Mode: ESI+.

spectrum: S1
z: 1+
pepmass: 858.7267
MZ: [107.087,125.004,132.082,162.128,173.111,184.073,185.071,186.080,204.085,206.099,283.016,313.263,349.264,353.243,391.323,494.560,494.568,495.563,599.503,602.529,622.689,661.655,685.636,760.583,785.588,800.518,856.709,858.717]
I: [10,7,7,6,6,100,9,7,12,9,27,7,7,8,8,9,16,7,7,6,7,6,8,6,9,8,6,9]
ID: Lipid: PC O-42:1 (C50H100NO7P, [M+H]+). Only the total of carbons and double bonds is known. It comes off at 8.9 min.

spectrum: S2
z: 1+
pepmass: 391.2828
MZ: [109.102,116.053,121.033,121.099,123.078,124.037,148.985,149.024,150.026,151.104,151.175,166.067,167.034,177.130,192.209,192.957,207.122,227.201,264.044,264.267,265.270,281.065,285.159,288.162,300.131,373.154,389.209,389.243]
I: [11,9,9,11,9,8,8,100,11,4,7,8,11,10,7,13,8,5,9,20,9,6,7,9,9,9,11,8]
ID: C24H39O4+; most likely C24H38O4 as [M+H]+. No structure assigned. Likely class: Benzene and substituted derivatives. Confidence 0.90. It comes off at 9.5 min.

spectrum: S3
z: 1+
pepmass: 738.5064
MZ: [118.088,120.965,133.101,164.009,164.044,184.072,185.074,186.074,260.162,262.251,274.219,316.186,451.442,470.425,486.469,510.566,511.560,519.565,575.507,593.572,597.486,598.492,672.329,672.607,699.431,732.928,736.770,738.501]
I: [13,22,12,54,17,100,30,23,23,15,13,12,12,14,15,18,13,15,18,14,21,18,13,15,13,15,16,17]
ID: Level 4: C41H73NO8P+. It comes off at 11.4 min.

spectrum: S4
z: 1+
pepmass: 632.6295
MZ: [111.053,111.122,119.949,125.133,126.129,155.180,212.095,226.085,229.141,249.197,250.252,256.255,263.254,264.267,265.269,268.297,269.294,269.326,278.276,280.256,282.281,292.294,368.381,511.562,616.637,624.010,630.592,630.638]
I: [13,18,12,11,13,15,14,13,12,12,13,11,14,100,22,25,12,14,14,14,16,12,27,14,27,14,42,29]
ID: Lipid: Cer 18:1;O2/24:0 (C42H83NO3, [M+H-H2O]+). Double-bond positions are not determined. It comes off at 12.8 min.

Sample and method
Acquired on: maXis
Run type: blank
Study: WinCF pH Experiment Dec 2015
Tags: Cystic Fibrosis
MassIVE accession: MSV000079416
